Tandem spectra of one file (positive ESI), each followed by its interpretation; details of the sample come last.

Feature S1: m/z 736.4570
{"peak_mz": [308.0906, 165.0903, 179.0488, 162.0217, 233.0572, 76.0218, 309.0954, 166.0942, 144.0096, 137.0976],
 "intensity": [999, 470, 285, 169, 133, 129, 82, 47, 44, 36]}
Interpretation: Ion formula C39H66N3O8S+; adduct and structure open. It comes off at 6.7 min.
Annotated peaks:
  233.0572 C8H13N2O4S+
  165.0903 C10H13O2+
  162.0217 C5H8NO3S+
  76.0218 C2H6NS+

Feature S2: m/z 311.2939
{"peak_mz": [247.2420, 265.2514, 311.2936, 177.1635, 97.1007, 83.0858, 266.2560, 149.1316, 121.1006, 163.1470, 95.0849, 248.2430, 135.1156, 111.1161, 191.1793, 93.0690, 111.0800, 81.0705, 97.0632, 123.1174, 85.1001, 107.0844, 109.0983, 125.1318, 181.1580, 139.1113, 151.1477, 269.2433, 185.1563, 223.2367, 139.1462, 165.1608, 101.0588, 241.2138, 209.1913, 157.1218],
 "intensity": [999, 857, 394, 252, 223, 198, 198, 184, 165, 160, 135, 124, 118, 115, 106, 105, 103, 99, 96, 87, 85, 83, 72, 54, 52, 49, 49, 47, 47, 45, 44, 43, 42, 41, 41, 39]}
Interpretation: C20H39O2+; most likely C20H38O2 as [M+H]+. No structure assigned. It comes off at 6.9 min.
Annotated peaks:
  311.2936 C20H39O2+ (precursor)
  265.2514 C18H33O+ (loss of C2H6O)
  247.2420 C18H31+ (loss of C2H8O2)
  181.1580 C12H21O+
  163.1470 C12H19+
  151.1477 C11H19+
  149.1316 C11H17+
  139.1113 C9H15O+
  135.1156 C10H15+
  125.1318 C9H17+
  123.1174 C9H15+
  121.1006 C9H13+
  111.1161 C8H15+
  111.0800 C7H11O+
  107.0844 C8H11+
  101.0588 C5H9O2+
  97.1007 C7H13+
  95.0849 C7H11+
  93.0690 C7H9+
  85.1001 C6H13+
  83.0858 C6H11+
  81.0705 C6H9+

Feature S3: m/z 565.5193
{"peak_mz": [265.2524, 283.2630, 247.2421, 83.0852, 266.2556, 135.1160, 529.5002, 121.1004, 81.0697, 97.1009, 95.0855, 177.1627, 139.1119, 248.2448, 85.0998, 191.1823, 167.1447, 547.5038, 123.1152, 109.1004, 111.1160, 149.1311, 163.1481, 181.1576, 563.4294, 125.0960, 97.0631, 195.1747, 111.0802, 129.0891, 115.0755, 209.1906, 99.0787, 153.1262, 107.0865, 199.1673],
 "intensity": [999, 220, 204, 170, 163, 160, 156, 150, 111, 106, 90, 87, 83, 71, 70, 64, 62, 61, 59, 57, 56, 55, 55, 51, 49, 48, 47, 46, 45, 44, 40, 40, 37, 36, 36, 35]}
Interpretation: Ion formula C36H69O4+; adduct and structure open. Likely class: Fatty Acyls. It comes off at 7.0 min.
Annotated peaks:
  547.5038 C36H67O3+ (loss of H2O)
  529.5002 C36H65O2+ (loss of 2 H2O)
  283.2630 C18H35O2+
  265.2524 C18H33O+
  247.2421 C18H31+
  195.1747 C13H23O+
  181.1576 C12H21O+
  177.1627 C13H21+
  163.1481 C12H19+
  149.1311 C11H17+
  139.1119 C9H15O+
  135.1160 C10H15+
  125.0960 C8H13O+
  121.1004 C9H13+
  111.1160 C8H15+
  111.0802 C7H11O+
  109.1004 C8H13+
  97.1009 C7H13+
  95.0855 C7H11+
  83.0852 C6H11+
  81.0697 C6H9+

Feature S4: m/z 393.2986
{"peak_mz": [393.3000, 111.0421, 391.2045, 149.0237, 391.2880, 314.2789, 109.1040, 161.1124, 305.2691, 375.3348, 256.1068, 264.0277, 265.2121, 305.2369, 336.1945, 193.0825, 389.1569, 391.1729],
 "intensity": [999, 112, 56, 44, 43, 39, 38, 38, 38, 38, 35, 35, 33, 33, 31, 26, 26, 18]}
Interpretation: Not annotated. It comes off at 7.1 min.

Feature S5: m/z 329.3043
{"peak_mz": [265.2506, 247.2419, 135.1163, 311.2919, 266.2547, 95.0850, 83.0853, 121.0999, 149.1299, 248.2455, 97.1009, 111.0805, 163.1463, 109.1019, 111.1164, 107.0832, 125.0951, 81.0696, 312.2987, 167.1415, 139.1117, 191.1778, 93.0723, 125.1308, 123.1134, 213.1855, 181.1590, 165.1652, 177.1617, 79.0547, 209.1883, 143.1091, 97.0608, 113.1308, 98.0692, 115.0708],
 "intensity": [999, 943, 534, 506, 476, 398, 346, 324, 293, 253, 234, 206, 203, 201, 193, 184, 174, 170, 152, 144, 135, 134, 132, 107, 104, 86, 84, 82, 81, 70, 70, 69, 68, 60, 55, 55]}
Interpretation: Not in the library, but it fragments like MG 18:1 offset by -27.9949 = -CO. Likely C20H40O3, observed as [M+H]+. The scaffold is a hypothesis. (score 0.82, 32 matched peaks). It comes off at 6.9 min.
Annotated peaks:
  311.2919 C20H39O2+ (loss of H2O)
  265.2506 C18H33O+ (loss of C2H8O2)
  247.2419 C18H31+ (loss of C2H10O3)
  213.1855 C13H25O2+
  139.1117 C9H15O+
  135.1163 C10H15+
  125.0951 C8H13O+
  121.0999 C9H13+
  111.1164 C8H15+
  111.0805 C7H11O+
  109.1019 C8H13+
  97.1009 C7H13+
  95.0850 C7H11+
  83.0853 C6H11+
  81.0696 C6H9+

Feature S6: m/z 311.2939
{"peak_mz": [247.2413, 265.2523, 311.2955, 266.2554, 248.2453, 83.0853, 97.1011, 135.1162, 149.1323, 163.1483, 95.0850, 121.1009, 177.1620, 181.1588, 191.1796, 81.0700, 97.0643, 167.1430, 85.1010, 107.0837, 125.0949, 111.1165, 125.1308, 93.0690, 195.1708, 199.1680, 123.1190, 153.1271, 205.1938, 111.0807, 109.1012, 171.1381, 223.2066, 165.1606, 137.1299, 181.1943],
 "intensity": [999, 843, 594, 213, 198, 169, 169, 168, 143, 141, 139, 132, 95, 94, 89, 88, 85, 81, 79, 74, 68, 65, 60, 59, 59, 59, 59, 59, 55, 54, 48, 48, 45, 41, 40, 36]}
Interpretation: C20H39O2+; most likely C20H38O2 as [M+H]+. No structure assigned. It comes off at 6.9 min.
Annotated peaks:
  311.2955 C20H39O2+ (precursor)
  265.2523 C18H33O+ (loss of C2H6O)
  247.2413 C18H31+ (loss of C2H8O2)
  223.2066 C15H27O+ (loss of C5H12O)
  199.1680 C12H23O2+
  181.1588 C12H21O+
  171.1381 C10H19O2+
  167.1430 C11H19O+
  163.1483 C12H19+
  153.1271 C10H17O+
  149.1323 C11H17+
  135.1162 C10H15+
  125.0949 C8H13O+
  121.1009 C9H13+
  111.1165 C8H15+
  111.0807 C7H11O+
  109.1012 C8H13+
  97.1011 C7H13+
  97.0643 C6H9O+
  95.0850 C7H11+
  93.0690 C7H9+
  85.1010 C6H13+
  83.0853 C6H11+
  81.0700 C6H9+

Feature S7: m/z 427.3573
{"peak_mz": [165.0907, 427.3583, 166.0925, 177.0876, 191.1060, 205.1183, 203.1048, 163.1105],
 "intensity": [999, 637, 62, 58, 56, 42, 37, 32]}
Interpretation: Ion formula C29H47O2+; adduct and structure open. Likely class: Prenol lipids. It comes off at 6.7 min.
Possible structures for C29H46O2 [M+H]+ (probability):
  CC(C)=CCCC(C)=CCCC(C)CCCC1(C)CCc2c(C)c(O)c(C)c(C)c2O1, p=0.29
  none of these, p=0.71
Annotated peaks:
  427.3583 C29H47O2+ (precursor)
  191.1060 C12H15O2+
  165.0907 C10H13O2+

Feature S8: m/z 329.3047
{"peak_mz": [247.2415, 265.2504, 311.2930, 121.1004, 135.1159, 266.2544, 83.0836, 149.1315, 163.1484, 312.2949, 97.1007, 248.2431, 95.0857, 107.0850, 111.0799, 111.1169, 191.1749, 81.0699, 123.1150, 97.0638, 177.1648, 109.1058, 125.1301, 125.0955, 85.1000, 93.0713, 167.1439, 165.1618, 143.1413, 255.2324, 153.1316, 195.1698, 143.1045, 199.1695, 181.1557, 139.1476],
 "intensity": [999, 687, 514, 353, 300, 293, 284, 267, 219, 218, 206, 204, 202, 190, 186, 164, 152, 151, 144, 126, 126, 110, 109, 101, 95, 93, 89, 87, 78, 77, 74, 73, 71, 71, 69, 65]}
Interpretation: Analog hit: FA 18:1 ethyl ester | [M+H]+ | delta +18.0106 | +H2O. Ion formula C20H41O3+. Most simply water added: a hydrated form, or a less dehydrated ion of the same compound, position undetermined. Treat the relationship as a lead only. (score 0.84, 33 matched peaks). It comes off at 6.9 min.
Annotated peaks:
  311.2930 C20H39O2+ (loss of H2O)
  265.2504 C18H33O+ (loss of C2H8O2)
  247.2415 C18H31+ (loss of C2H10O3)
  199.1695 C12H23O2+
  163.1484 C12H19+
  149.1315 C11H17+
  139.1476 C10H19+
  135.1159 C10H15+
  125.0955 C8H13O+
  121.1004 C9H13+
  111.1169 C8H15+
  111.0799 C7H11O+
  107.0850 C8H11+
  97.1007 C7H13+
  97.0638 C6H9O+
  95.0857 C7H11+
  85.1000 C6H13+
  81.0699 C6H9+

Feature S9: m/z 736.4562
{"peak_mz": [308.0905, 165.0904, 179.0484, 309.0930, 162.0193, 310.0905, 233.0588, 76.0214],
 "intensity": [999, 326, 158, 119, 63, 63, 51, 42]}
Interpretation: Ion formula C39H66N3O8S+; adduct and structure open. It comes off at 6.8 min.
Annotated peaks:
  165.0904 C10H13O2+
  76.0214 C2H6NS+

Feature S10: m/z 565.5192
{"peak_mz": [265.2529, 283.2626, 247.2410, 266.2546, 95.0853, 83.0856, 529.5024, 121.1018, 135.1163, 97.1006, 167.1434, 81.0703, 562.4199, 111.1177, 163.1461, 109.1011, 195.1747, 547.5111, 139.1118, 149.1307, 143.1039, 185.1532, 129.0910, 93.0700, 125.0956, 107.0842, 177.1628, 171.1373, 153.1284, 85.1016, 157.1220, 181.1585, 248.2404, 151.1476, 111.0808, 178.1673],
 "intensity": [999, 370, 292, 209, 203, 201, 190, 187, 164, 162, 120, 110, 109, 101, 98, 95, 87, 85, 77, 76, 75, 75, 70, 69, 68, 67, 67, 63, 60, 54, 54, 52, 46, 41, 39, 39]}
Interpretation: Ion formula C36H69O4+; adduct and structure open. It comes off at 7.0 min.
Annotated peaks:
  283.2626 C18H35O2+
  265.2529 C18H33O+
  247.2410 C18H31+
  195.1747 C13H23O+
  185.1532 C11H21O2+
  181.1585 C12H21O+
  177.1628 C13H21+
  171.1373 C10H19O2+
  167.1434 C11H19O+
  157.1220 C9H17O2+
  151.1476 C11H19+
  139.1118 C9H15O+
  135.1163 C10H15+
  129.0910 C7H13O2+
  125.0956 C8H13O+
  121.1018 C9H13+
  109.1011 C8H13+
  97.1006 C7H13+
  95.0853 C7H11+
  93.0700 C7H9+
  85.1016 C6H13+
  83.0856 C6H11+
  81.0703 C6H9+

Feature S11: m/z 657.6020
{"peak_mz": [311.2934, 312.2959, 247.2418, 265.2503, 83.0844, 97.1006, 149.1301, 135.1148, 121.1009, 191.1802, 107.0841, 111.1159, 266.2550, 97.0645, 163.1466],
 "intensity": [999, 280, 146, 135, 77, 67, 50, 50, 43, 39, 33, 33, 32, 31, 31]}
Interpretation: Ion formula C40H81O6+; adduct and structure open. Likely class: Fatty Acyls. It comes off at 6.9 min.
Annotated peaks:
  311.2934 C20H39O2+
  265.2503 C18H33O+
  247.2418 C18H31+
  121.1009 C9H13+
  97.1006 C7H13+
  83.0844 C6H11+

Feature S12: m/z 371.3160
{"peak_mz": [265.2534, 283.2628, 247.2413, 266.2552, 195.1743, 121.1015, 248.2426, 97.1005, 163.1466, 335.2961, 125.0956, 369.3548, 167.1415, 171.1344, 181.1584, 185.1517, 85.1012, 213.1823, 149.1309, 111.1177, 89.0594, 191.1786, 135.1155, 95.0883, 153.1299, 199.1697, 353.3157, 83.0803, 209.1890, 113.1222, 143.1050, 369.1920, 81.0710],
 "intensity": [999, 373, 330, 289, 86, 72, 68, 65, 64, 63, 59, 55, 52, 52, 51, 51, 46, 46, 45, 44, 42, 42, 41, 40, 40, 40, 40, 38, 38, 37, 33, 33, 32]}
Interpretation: C22H43O4+; most likely C22H42O4 as [M+H]+. No structure assigned. Likely class: Fatty Acyls. It comes off at 7.1 min.
Possible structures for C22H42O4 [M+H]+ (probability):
  12-butanoyloxyoctadecanoic acid, CCCCCCC(CCCCCCCCCCC(=O)O)OC(=O)CCC, p=0.09
  9-butanoyloxyoctadecanoic acid, CCCCCCCCCC(CCCCCCCC(=O)O)OC(=O)CCC, p=0.06
  none of these, p=0.85
Annotated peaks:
  283.2628 C18H35O2+ (loss of C4H8O2)
  265.2534 C18H33O+
  199.1697 C12H23O2+
  195.1743 C13H23O+
  191.1786 C14H23+
  181.1584 C12H21O+
  135.1155 C10H15+
  125.0956 C8H13O+
  121.1015 C9H13+
  111.1177 C8H15+
  97.1005 C7H13+
  85.1012 C6H13+

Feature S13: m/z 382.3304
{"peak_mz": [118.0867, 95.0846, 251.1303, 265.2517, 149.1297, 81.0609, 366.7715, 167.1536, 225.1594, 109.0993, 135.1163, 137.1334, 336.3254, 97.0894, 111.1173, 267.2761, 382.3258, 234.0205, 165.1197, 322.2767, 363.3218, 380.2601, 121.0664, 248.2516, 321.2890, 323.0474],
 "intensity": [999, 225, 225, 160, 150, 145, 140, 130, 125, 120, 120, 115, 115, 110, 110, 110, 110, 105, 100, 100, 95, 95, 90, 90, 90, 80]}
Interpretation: C23H44NO3+; most likely C23H43NO3 as [M+H]+. No structure assigned. Likely class: Carboxylic acids and derivatives. It comes off at 6.7 min.
Annotated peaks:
  336.3254 C22H42NO+ (loss of CH2O2)
  265.2517 C18H33O+
  135.1163 C10H15+
  118.0867 C5H12NO2+
  111.1173 C8H15+
  95.0846 C7H11+

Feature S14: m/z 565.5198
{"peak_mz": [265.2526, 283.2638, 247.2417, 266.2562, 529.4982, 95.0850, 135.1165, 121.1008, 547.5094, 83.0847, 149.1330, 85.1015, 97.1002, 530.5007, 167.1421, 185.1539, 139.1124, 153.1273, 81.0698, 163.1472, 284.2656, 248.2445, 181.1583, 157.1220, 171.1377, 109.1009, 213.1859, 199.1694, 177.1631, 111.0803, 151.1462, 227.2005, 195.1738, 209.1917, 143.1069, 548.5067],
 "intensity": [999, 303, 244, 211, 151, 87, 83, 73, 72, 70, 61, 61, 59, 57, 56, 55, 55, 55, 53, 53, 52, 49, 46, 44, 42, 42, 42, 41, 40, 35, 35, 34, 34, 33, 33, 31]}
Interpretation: Ion formula C36H69O4+; adduct and structure open. Likely class: Fatty Acyls. It comes off at 7.1 min.
Annotated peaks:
  547.5094 C36H67O3+ (loss of H2O)
  529.4982 C36H65O2+ (loss of 2 H2O)
  283.2638 C18H35O2+
  265.2526 C18H33O+
  247.2417 C18H31+
  213.1859 C13H25O2+
  199.1694 C12H23O2+
  185.1539 C11H21O2+
  181.1583 C12H21O+
  177.1631 C13H21+
  171.1377 C10H19O2+
  167.1421 C11H19O+
  163.1472 C12H19+
  157.1220 C9H17O2+
  153.1273 C10H17O+
  149.1330 C11H17+
  139.1124 C9H15O+
  135.1165 C10H15+
  121.1008 C9H13+
  109.1009 C8H13+
  97.1002 C7H13+
  95.0850 C7H11+
  85.1015 C6H13+
  83.0847 C6H11+
  81.0698 C6H9+

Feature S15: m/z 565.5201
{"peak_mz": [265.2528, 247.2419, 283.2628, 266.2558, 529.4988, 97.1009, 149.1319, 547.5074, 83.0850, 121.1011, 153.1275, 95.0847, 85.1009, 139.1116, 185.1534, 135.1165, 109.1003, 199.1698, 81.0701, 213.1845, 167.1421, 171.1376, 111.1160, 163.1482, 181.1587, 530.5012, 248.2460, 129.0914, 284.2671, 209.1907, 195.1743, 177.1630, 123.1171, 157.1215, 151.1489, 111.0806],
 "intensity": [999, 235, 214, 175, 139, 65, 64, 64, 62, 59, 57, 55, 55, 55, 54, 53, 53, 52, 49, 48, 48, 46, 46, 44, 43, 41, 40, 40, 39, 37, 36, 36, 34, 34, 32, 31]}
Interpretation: Ion formula C36H69O4+; adduct and structure open. Likely class: Fatty Acyls. It comes off at 7.1 min.
Annotated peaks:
  547.5074 C36H67O3+ (loss of H2O)
  529.4988 C36H65O2+ (loss of 2 H2O)
  283.2628 C18H35O2+
  265.2528 C18H33O+
  247.2419 C18H31+
  213.1845 C13H25O2+
  199.1698 C12H23O2+
  185.1534 C11H21O2+
  181.1587 C12H21O+
  171.1376 C10H19O2+
  167.1421 C11H19O+
  163.1482 C12H19+
  153.1275 C10H17O+
  149.1319 C11H17+
  139.1116 C9H15O+
  135.1165 C10H15+
  121.1011 C9H13+
  111.1160 C8H15+
  109.1003 C8H13+
  97.1009 C7H13+
  95.0847 C7H11+
  85.1009 C6H13+
  83.0850 C6H11+
  81.0701 C6H9+

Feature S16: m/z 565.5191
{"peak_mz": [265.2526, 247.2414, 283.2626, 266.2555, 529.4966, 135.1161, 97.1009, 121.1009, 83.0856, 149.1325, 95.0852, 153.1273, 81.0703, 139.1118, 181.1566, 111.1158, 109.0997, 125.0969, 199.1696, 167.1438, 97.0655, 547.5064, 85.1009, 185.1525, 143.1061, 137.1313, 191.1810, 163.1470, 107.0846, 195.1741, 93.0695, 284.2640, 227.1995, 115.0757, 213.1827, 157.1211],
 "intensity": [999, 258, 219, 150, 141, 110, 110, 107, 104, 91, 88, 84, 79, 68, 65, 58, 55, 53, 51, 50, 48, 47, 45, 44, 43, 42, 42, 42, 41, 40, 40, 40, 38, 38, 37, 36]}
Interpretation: Ion formula C36H69O4+; adduct and structure open. It comes off at 7.0 min.
Annotated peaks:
  547.5064 C36H67O3+ (loss of H2O)
  529.4966 C36H65O2+ (loss of 2 H2O)
  283.2626 C18H35O2+
  265.2526 C18H33O+
  247.2414 C18H31+
  199.1696 C12H23O2+
  195.1741 C13H23O+
  185.1525 C11H21O2+
  167.1438 C11H19O+
  163.1470 C12H19+
  153.1273 C10H17O+
  149.1325 C11H17+
  143.1061 C8H15O2+
  139.1118 C9H15O+
  137.1313 C10H17+
  135.1161 C10H15+
  125.0969 C8H13O+
  121.1009 C9H13+
  111.1158 C8H15+
  107.0846 C8H11+
  97.1009 C7H13+
  97.0655 C6H9O+
  95.0852 C7H11+
  93.0695 C7H9+
  85.1009 C6H13+
  83.0856 C6H11+
  81.0703 C6H9+

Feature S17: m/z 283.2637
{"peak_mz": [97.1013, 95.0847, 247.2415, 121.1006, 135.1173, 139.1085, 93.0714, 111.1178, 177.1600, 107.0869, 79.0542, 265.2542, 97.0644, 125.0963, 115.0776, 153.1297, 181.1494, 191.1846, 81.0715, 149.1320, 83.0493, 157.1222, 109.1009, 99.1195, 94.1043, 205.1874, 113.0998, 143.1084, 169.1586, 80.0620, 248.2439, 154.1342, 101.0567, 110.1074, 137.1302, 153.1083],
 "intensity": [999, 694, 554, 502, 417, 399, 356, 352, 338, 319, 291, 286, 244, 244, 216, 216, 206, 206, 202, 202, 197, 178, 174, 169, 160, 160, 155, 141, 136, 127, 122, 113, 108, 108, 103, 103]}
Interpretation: Ion formula C18H35O2+; adduct and structure open. May be an in-source fragment. It comes off at 6.9 min.
Annotated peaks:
  247.2415 C18H31+ (loss of 2 H2O)
  169.1586 C11H21O+
  157.1222 C9H17O2+
  149.1320 C11H17+
  135.1173 C10H15+
  125.0963 C8H13O+
  121.1006 C9H13+
  109.1009 C8H13+
  97.1013 C7H13+
  97.0644 C6H9O+
  95.0847 C7H11+
  83.0493 C5H7O+
  79.0542 C6H7+

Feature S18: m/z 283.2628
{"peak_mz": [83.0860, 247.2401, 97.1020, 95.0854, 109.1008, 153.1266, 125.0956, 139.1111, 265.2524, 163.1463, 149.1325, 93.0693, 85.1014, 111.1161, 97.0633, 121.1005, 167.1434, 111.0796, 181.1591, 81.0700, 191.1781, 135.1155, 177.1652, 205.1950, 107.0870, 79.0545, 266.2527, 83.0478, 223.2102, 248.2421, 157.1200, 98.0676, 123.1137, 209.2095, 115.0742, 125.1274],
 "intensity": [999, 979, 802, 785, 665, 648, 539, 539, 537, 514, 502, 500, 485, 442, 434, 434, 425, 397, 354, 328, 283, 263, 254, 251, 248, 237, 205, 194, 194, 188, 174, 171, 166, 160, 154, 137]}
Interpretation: Ion formula C18H35O2+; adduct and structure open. May be an in-source fragment. It comes off at 7.0 min.
Annotated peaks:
  265.2524 C18H33O+ (loss of H2O)
  247.2401 C18H31+ (loss of 2 H2O)
  205.1950 C15H25+ (loss of C3H10O2)
  181.1591 C12H21O+
  167.1434 C11H19O+
  153.1266 C10H17O+
  149.1325 C11H17+
  139.1111 C9H15O+
  135.1155 C10H15+
  125.0956 C8H13O+
  121.1005 C9H13+
  115.0742 C6H11O2+
  111.1161 C8H15+
  111.0796 C7H11O+
  109.1008 C8H13+
  97.1020 C7H13+
  95.0854 C7H11+
  93.0693 C7H9+
  85.1014 C6H13+
  83.0860 C6H11+
  81.0700 C6H9+
  79.0545 C6H7+

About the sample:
Organism or sample type: Homo sapiens
Mass spectrometer: maXis
Method: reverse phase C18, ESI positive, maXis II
Extract: methanol-water (1:1)
Material: feces
Clinical group: healthy
Dataset: twin study
